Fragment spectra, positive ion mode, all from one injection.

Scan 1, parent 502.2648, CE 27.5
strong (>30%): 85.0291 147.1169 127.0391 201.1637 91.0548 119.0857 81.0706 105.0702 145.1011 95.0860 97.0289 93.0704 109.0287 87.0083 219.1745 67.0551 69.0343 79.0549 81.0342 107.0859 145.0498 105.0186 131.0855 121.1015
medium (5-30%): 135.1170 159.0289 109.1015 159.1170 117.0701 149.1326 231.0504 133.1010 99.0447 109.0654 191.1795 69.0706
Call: Likely formula C24H36O10 ([M+NH4]+, ion C24H40NO10+).
Assigned peaks: 67.0551: C5H7+ | 69.0343: C4H5O+ | 69.0706: C5H9+ | 79.0549: C6H7+ | 81.0342: C5H5O+ | 81.0706: C6H9+ | 85.0291: C4H5O2+ | 87.0083: C3H3O3+ | 91.0548: C7H7+ | 93.0704: C7H9+ | 95.0860: C7H11+ | 97.0289: C5H5O2+ | 99.0447: C5H7O2+ | 105.0186: C3H5O4+ | 105.0702: C8H9+ | 107.0859: C8H11+ | 109.0287: C6H5O2+ | 109.0654: C7H9O+ | 109.1015: C8H13+ | 117.0701: C9H9+ | 119.0857: C9H11+ | 121.1015: C9H13+ | 127.0391: C6H7O3+ | 131.0855: C10H11+ | 133.1010: C10H13+ | 135.1170: C10H15+ | 145.0498: C6H9O4+ | 145.1011: C11H13+ | 147.1169: C11H15+ | 149.1326: C11H17+ | 159.0289: C6H7O5+ | 159.1170: C12H15+ | 191.1795: C14H23+ | 201.1637: C15H21+ | 219.1745: C15H23O+ | 231.0504: C9H11O7+

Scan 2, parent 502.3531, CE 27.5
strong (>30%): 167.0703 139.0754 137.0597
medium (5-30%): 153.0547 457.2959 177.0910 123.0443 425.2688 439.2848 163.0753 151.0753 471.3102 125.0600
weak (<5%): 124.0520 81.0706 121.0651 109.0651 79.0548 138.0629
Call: Composition C30H48NO5+; not identified further.
Assigned peaks: 81.0706: C6H9+ | 121.0651: C8H9O+ | 123.0443: C7H7O2+ | 125.0600: C7H9O2+ | 137.0597: C8H9O2+ | 139.0754: C8H11O2+ | 151.0753: C9H11O2+ | 153.0547: C8H9O3+ | 163.0753: C10H11O2+ | 167.0703: C9H11O3+ | 177.0910: C11H13O2+ | 425.2688: C27H37O4+ (loss of C3H11NO) | 439.2848: C28H39O4+ (loss of C2H9NO) | 457.2959: C28H41O5+ (loss of C2H7N) | 471.3102: C29H43O5+ (loss of CH5N)

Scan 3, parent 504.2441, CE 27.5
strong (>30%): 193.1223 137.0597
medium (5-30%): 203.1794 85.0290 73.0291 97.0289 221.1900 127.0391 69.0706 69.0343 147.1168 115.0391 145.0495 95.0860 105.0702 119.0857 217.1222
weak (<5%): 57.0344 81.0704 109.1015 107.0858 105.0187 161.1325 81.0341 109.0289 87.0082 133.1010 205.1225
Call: Likely formula C23H34O11 ([M+NH4]+, ion C23H38NO11+). Likely class: Organooxygen compounds.
Assigned peaks: 57.0344: C3H5O+ | 69.0343: C4H5O+ | 69.0706: C5H9+ | 73.0291: C3H5O2+ | 81.0704: C6H9+ | 85.0290: C4H5O2+ | 95.0860: C7H11+ | 97.0289: C5H5O2+ | 105.0702: C8H9+ | 107.0858: C8H11+ | 109.1015: C8H13+ | 115.0391: C5H7O3+ | 119.0857: C9H11+ | 127.0391: C6H7O3+ | 137.0597: C8H9O2+ | 145.0495: C6H9O4+ | 147.1168: C11H15+ | 193.1223: C12H17O2+ | 203.1794: C15H23+ | 217.1222: C14H17O2+ | 221.1900: C15H25O+

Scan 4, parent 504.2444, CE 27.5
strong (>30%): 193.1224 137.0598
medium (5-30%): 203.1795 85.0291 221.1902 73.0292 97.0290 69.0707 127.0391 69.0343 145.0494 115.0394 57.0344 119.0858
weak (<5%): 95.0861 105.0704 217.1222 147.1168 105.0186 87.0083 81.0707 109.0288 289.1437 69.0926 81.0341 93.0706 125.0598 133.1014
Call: Likely formula C23H34O11 ([M+NH4]+, ion C23H38NO11+). Likely class: Organooxygen compounds.
Assigned peaks: 57.0344: C3H5O+ | 69.0343: C4H5O+ | 69.0707: C5H9+ | 73.0292: C3H5O2+ | 85.0291: C4H5O2+ | 95.0861: C7H11+ | 97.0290: C5H5O2+ | 105.0186: C3H5O4+ | 105.0704: C8H9+ | 115.0394: C5H7O3+ | 119.0858: C9H11+ | 127.0391: C6H7O3+ | 137.0598: C8H9O2+ | 145.0494: C6H9O4+ | 147.1168: C11H15+ | 193.1224: C12H17O2+ | 203.1795: C15H23+ | 217.1222: C14H17O2+ | 221.1902: C15H25O+

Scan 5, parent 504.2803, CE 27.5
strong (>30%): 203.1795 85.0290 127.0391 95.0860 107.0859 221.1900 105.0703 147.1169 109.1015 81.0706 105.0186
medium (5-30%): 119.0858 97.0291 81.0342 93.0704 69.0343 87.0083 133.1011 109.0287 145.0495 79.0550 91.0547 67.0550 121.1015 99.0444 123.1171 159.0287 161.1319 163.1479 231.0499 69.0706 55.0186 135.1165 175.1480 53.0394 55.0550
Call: Likely formula C24H38O10 ([M+NH4]+, ion C24H42NO10+).
Assigned peaks: 53.0394: C4H5+ | 55.0186: C3H3O+ | 55.0550: C4H7+ | 67.0550: C5H7+ | 69.0343: C4H5O+ | 69.0706: C5H9+ | 79.0550: C6H7+ | 81.0342: C5H5O+ | 81.0706: C6H9+ | 85.0290: C4H5O2+ | 87.0083: C3H3O3+ | 91.0547: C7H7+ | 93.0704: C7H9+ | 95.0860: C7H11+ | 97.0291: C5H5O2+ | 99.0444: C5H7O2+ | 105.0186: C3H5O4+ | 105.0703: C8H9+ | 107.0859: C8H11+ | 109.0287: C6H5O2+ | 109.1015: C8H13+ | 119.0858: C9H11+ | 121.1015: C9H13+ | 123.1171: C9H15+ | 127.0391: C6H7O3+ | 133.1011: C10H13+ | 135.1165: C10H15+ | 145.0495: C6H9O4+ | 147.1169: C11H15+ | 159.0287: C6H7O5+ | 161.1319: C12H17+ | 163.1479: C12H19+ | 175.1480: C13H19+ | 203.1795: C15H23+ | 221.1900: C15H25O+ | 231.0499: C9H11O7+

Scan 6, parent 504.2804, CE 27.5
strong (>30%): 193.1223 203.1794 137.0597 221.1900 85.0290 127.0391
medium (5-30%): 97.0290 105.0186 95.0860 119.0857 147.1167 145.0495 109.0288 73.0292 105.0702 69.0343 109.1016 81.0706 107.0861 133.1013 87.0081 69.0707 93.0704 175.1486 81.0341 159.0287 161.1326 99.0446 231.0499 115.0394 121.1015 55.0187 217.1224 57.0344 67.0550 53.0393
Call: Likely formula C24H38O10 ([M+NH4]+, ion C24H42NO10+).
Assigned peaks: 53.0393: C4H5+ | 55.0187: C3H3O+ | 57.0344: C3H5O+ | 67.0550: C5H7+ | 69.0343: C4H5O+ | 69.0707: C5H9+ | 73.0292: C3H5O2+ | 81.0341: C5H5O+ | 81.0706: C6H9+ | 85.0290: C4H5O2+ | 87.0081: C3H3O3+ | 93.0704: C7H9+ | 95.0860: C7H11+ | 97.0290: C5H5O2+ | 99.0446: C5H7O2+ | 105.0186: C3H5O4+ | 105.0702: C8H9+ | 107.0861: C8H11+ | 109.0288: C6H5O2+ | 109.1016: C8H13+ | 115.0394: C5H7O3+ | 119.0857: C9H11+ | 121.1015: C9H13+ | 127.0391: C6H7O3+ | 133.1013: C10H13+ | 137.0597: C8H9O2+ | 145.0495: C6H9O4+ | 147.1167: C11H15+ | 159.0287: C6H7O5+ | 161.1326: C12H17+ | 175.1486: C13H19+ | 193.1223: C12H17O2+ | 203.1794: C15H23+ | 217.1224: C14H17O2+ | 221.1900: C15H25O+ | 231.0499: C9H11O7+

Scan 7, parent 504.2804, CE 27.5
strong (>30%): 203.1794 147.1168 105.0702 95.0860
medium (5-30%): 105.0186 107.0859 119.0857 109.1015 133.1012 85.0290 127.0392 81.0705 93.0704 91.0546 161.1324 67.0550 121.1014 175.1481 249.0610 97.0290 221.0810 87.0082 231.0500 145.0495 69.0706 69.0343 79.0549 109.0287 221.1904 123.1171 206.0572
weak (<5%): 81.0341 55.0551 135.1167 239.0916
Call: Likely formula C24H38O10 ([M+NH4]+, ion C24H42NO10+).
Assigned peaks: 67.0550: C5H7+ | 69.0343: C4H5O+ | 69.0706: C5H9+ | 79.0549: C6H7+ | 81.0341: C5H5O+ | 81.0705: C6H9+ | 85.0290: C4H5O2+ | 87.0082: C3H3O3+ | 91.0546: C7H7+ | 93.0704: C7H9+ | 95.0860: C7H11+ | 97.0290: C5H5O2+ | 105.0186: C3H5O4+ | 105.0702: C8H9+ | 107.0859: C8H11+ | 109.0287: C6H5O2+ | 109.1015: C8H13+ | 119.0857: C9H11+ | 121.1014: C9H13+ | 123.1171: C9H15+ | 127.0392: C6H7O3+ | 133.1012: C10H13+ | 145.0495: C6H9O4+ | 147.1168: C11H15+ | 161.1324: C12H17+ | 175.1481: C13H19+ | 203.1794: C15H23+ | 221.0810: C12H13O4+ | 221.1904: C15H25O+ | 231.0500: C9H11O7+ | 249.0610: C9H13O8+

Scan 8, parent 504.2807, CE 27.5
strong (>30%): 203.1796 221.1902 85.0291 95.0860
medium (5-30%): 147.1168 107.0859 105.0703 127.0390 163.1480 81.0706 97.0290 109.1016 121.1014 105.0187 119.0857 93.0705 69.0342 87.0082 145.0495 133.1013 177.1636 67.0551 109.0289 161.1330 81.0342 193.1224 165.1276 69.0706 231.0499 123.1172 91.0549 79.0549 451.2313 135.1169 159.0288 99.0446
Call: Likely formula C24H38O10 ([M+NH4]+, ion C24H42NO10+).
Assigned peaks: 67.0551: C5H7+ | 69.0342: C4H5O+ | 69.0706: C5H9+ | 79.0549: C6H7+ | 81.0342: C5H5O+ | 81.0706: C6H9+ | 85.0291: C4H5O2+ | 87.0082: C3H3O3+ | 91.0549: C7H7+ | 93.0705: C7H9+ | 95.0860: C7H11+ | 97.0290: C5H5O2+ | 99.0446: C5H7O2+ | 105.0187: C3H5O4+ | 105.0703: C8H9+ | 107.0859: C8H11+ | 109.0289: C6H5O2+ | 109.1016: C8H13+ | 119.0857: C9H11+ | 121.1014: C9H13+ | 123.1172: C9H15+ | 127.0390: C6H7O3+ | 133.1013: C10H13+ | 135.1169: C10H15+ | 145.0495: C6H9O4+ | 147.1168: C11H15+ | 159.0288: C6H7O5+ | 161.1330: C12H17+ | 163.1480: C12H19+ | 165.1276: C11H17O+ | 177.1636: C13H21+ | 193.1224: C12H17O2+ | 203.1796: C15H23+ | 221.1902: C15H25O+ | 231.0499: C9H11O7+

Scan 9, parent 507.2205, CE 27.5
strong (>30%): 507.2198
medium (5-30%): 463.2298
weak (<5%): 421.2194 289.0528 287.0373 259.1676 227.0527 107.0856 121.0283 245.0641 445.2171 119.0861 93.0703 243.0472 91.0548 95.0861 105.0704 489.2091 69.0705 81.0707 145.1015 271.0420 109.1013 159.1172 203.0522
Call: Likely formula C24H36O10 ([M+Na]+, ion C24H36NaO10+). Likely class: Prenol lipids.
Assigned peaks: 69.0705: C5H9+ | 81.0707: C6H9+ | 91.0548: C7H7+ | 93.0703: C7H9+ | 95.0861: C7H11+ | 105.0704: C8H9+ | 107.0856: C8H11+ | 119.0861: C9H11+ | 121.0283: C7H5O2+ | 145.1015: C11H13+ | 227.0527: C8H12NaO6+ | 243.0472: C8H12NaO7+ | 245.0641: C8H14NaO7+ | 259.1676: C15H24NaO2+ | 271.0420: C9H12NaO8+ | 287.0373: C9H12NaO9+ | 289.0528: C9H14NaO9+ | 421.2194: C21H34NaO7+ (loss of C3H2O3) | 463.2298: C23H36NaO8+ (loss of CO2) | 489.2091: C24H34NaO9+ (loss of H2O) | 507.2198: C24H36NaO10+ precursor

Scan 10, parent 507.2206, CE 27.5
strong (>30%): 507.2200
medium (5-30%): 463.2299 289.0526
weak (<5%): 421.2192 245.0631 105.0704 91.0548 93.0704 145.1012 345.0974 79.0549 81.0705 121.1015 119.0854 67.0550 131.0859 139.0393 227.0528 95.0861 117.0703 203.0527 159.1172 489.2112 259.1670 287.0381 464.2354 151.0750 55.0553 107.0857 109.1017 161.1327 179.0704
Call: Likely formula C24H36O10 ([M+Na]+, ion C24H36NaO10+). Likely class: Prenol lipids.
Assigned peaks: 67.0550: C5H7+ | 79.0549: C6H7+ | 81.0705: C6H9+ | 91.0548: C7H7+ | 93.0704: C7H9+ | 95.0861: C7H11+ | 105.0704: C8H9+ | 107.0857: C8H11+ | 109.1017: C8H13+ | 117.0703: C9H9+ | 119.0854: C9H11+ | 121.1015: C9H13+ | 131.0859: C10H11+ | 139.0393: C7H7O3+ | 145.1012: C11H13+ | 151.0750: C9H11O2+ | 159.1172: C12H15+ | 161.1327: C12H17+ | 179.0704: C10H11O3+ | 203.0527: C6H12NaO6+ | 227.0528: C8H12NaO6+ | 245.0631: C8H14NaO7+ | 259.1670: C15H24NaO2+ | 287.0381: C9H12NaO9+ | 289.0526: C9H14NaO9+ | 421.2192: C21H34NaO7+ (loss of C3H2O3) | 463.2299: C23H36NaO8+ (loss of CO2) | 489.2112: C24H34NaO9+ (loss of H2O) | 507.2200: C24H36NaO10+ precursor

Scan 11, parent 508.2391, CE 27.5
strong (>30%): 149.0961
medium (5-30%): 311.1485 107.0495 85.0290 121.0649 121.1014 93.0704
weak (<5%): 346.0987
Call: Likely formula C22H34O12 ([M+NH4]+, ion C22H38NO12+).
Assigned peaks: 85.0290: C4H5O2+ | 93.0704: C7H9+ | 107.0495: C7H7O+ | 121.0649: C8H9O+ | 121.1014: C9H13+ | 149.0961: C10H13O+ | 311.1485: C16H23O6+ (loss of C6H15NO6) | 346.0987: C10H20NO12+ (loss of C12H18)

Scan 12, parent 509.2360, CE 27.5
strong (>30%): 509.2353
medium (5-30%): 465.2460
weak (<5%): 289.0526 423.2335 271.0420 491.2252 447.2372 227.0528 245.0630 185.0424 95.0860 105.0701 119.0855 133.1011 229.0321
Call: Likely formula C24H38O10 ([M+Na]+, ion C24H38NaO10+).
Assigned peaks: 95.0860: C7H11+ | 105.0701: C8H9+ | 119.0855: C9H11+ | 133.1011: C10H13+ | 185.0424: C6H10NaO5+ | 227.0528: C8H12NaO6+ | 229.0321: C7H10NaO7+ | 245.0630: C8H14NaO7+ | 271.0420: C9H12NaO8+ | 289.0526: C9H14NaO9+ | 465.2460: C23H38NaO8+ (loss of CO2) | 491.2252: C24H36NaO9+ (loss of H2O) | 509.2353: C24H38NaO10+ precursor

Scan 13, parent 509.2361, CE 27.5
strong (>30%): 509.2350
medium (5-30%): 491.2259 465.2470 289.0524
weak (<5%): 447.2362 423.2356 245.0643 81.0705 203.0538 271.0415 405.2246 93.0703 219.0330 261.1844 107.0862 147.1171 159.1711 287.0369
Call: Likely formula C24H38O10 ([M+Na]+, ion C24H38NaO10+).
Assigned peaks: 81.0705: C6H9+ | 93.0703: C7H9+ | 261.1844: C17H25O2+ | 289.0524: C9H14NaO9+ | 405.2246: C21H34NaO6+ (loss of C3H4O4) | 423.2356: C21H36NaO7+ (loss of C3H2O3) | 447.2362: C23H36NaO7+ (loss of CH2O3) | 465.2470: C23H38NaO8+ (loss of CO2) | 491.2259: C24H36NaO9+ (loss of H2O) | 509.2350: C24H38NaO10+ precursor

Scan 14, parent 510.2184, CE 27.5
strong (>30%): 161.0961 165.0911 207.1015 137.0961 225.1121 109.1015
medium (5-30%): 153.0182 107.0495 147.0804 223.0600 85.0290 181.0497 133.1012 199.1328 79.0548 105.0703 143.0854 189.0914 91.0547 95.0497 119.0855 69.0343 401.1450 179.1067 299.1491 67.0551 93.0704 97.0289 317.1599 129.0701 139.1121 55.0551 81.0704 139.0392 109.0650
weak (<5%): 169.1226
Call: Likely formula C21H32O13 ([M+NH4]+, ion C21H36NO13+).
Assigned peaks: 55.0551: C4H7+ | 67.0551: C5H7+ | 69.0343: C4H5O+ | 79.0548: C6H7+ | 81.0704: C6H9+ | 85.0290: C4H5O2+ | 91.0547: C7H7+ | 93.0704: C7H9+ | 95.0497: C6H7O+ | 97.0289: C5H5O2+ | 105.0703: C8H9+ | 107.0495: C7H7O+ | 109.0650: C7H9O+ | 109.1015: C8H13+ | 119.0855: C9H11+ | 129.0701: C10H9+ | 133.1012: C10H13+ | 137.0961: C9H13O+ | 139.0392: C7H7O3+ | 139.1121: C9H15O+ | 143.0854: C11H11+ | 147.0804: C10H11O+ | 153.0182: C7H5O4+ | 161.0961: C11H13O+ | 165.0911: C10H13O2+ | 169.1226: C10H17O2+ | 179.1067: C11H15O2+ | 181.0497: C9H9O4+ | 189.0914: C12H13O2+ | 199.1328: C11H19O3+ | 207.1015: C12H15O3+ | 223.0600: C11H11O5+ | 225.1121: C12H17O4+ | 299.1491: C15H23O6+ | 317.1599: C15H25O7+ (loss of C6H11NO6) | 401.1450: C18H25O10+ (loss of C3H11NO3)

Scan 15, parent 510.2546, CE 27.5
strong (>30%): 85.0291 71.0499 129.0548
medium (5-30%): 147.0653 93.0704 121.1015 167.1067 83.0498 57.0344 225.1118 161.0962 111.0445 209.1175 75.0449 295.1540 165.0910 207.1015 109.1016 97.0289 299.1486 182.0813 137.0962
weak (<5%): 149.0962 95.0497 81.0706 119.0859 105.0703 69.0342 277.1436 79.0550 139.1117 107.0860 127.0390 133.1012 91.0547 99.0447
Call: Likely formula C22H36O12 ([M+NH4]+, ion C22H40NO12+).
Assigned peaks: 57.0344: C3H5O+ | 71.0499: C4H7O+ | 75.0449: C3H7O2+ | 81.0706: C6H9+ | 83.0498: C5H7O+ | 85.0291: C4H5O2+ | 93.0704: C7H9+ | 95.0497: C6H7O+ | 97.0289: C5H5O2+ | 105.0703: C8H9+ | 109.1016: C8H13+ | 111.0445: C6H7O2+ | 119.0859: C9H11+ | 121.1015: C9H13+ | 129.0548: C6H9O3+ | 137.0962: C9H13O+ | 147.0653: C6H11O4+ | 149.0962: C10H13O+ | 161.0962: C11H13O+ | 165.0910: C10H13O2+ | 167.1067: C10H15O2+ | 182.0813: C9H12NO3+ | 207.1015: C12H15O3+ | 209.1175: C12H17O3+ | 225.1118: C12H17O4+ | 299.1486: C15H23O6+

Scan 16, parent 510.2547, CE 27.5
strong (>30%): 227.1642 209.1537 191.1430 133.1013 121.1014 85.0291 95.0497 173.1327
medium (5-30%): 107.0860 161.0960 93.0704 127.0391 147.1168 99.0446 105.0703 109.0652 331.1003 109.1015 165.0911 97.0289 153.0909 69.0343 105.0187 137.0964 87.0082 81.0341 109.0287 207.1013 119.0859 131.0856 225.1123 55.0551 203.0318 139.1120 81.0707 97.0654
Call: Likely formula C22H36O12 ([M+NH4]+, ion C22H40NO12+).
Assigned peaks: 55.0551: C4H7+ | 69.0343: C4H5O+ | 81.0341: C5H5O+ | 81.0707: C6H9+ | 85.0291: C4H5O2+ | 87.0082: C3H3O3+ | 93.0704: C7H9+ | 95.0497: C6H7O+ | 97.0289: C5H5O2+ | 97.0654: C6H9O+ | 99.0446: C5H7O2+ | 105.0187: C3H5O4+ | 105.0703: C8H9+ | 107.0860: C8H11+ | 109.0287: C6H5O2+ | 109.0652: C7H9O+ | 109.1015: C8H13+ | 119.0859: C9H11+ | 121.1014: C9H13+ | 127.0391: C6H7O3+ | 131.0856: C10H11+ | 133.1013: C10H13+ | 137.0964: C9H13O+ | 139.1120: C9H15O+ | 147.1168: C11H15+ | 153.0909: C9H13O2+ | 161.0960: C11H13O+ | 165.0911: C10H13O2+ | 173.1327: C13H17+ | 191.1430: C13H19O+ | 207.1013: C12H15O3+ | 209.1537: C13H21O2+ | 225.1123: C12H17O4+ | 227.1642: C13H23O3+

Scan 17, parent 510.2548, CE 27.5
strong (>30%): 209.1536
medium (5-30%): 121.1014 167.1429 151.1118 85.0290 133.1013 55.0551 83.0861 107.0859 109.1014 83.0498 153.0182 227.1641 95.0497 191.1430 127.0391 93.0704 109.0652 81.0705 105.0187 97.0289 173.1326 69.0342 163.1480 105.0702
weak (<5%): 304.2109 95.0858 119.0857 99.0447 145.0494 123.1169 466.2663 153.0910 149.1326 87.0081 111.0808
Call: Likely formula C22H36O12 ([M+NH4]+, ion C22H40NO12+).
Assigned peaks: 55.0551: C4H7+ | 69.0342: C4H5O+ | 81.0705: C6H9+ | 83.0498: C5H7O+ | 83.0861: C6H11+ | 85.0290: C4H5O2+ | 87.0081: C3H3O3+ | 93.0704: C7H9+ | 95.0497: C6H7O+ | 95.0858: C7H11+ | 97.0289: C5H5O2+ | 99.0447: C5H7O2+ | 105.0187: C3H5O4+ | 105.0702: C8H9+ | 107.0859: C8H11+ | 109.0652: C7H9O+ | 109.1014: C8H13+ | 111.0808: C7H11O+ | 119.0857: C9H11+ | 121.1014: C9H13+ | 123.1169: C9H15+ | 127.0391: C6H7O3+ | 133.1013: C10H13+ | 145.0494: C6H9O4+ | 149.1326: C11H17+ | 151.1118: C10H15O+ | 153.0182: C7H5O4+ | 153.0910: C9H13O2+ | 163.1480: C12H19+ | 167.1429: C11H19O+ | 173.1326: C13H17+ | 191.1430: C13H19O+ | 209.1536: C13H21O2+ | 227.1641: C13H23O3+ | 466.2663: C21H40NO10+ (loss of CO2)

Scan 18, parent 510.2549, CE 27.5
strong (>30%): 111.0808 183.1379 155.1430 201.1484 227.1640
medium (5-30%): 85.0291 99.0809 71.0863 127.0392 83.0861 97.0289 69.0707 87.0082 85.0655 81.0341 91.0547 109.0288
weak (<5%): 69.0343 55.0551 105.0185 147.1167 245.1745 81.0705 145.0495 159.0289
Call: Likely formula C22H36O12 ([M+NH4]+, ion C22H40NO12+).
Assigned peaks: 69.0343: C4H5O+ | 69.0707: C5H9+ | 71.0863: C5H11+ | 81.0341: C5H5O+ | 83.0861: C6H11+ | 85.0291: C4H5O2+ | 85.0655: C5H9O+ | 87.0082: C3H3O3+ | 91.0547: C7H7+ | 97.0289: C5H5O2+ | 99.0809: C6H11O+ | 109.0288: C6H5O2+ | 111.0808: C7H11O+ | 127.0392: C6H7O3+ | 155.1430: C10H19O+ | 183.1379: C11H19O2+ | 201.1484: C11H21O3+ | 227.1640: C13H23O3+

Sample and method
Study organism: Ardisia japonica
Instrument: Q Exactive
Study: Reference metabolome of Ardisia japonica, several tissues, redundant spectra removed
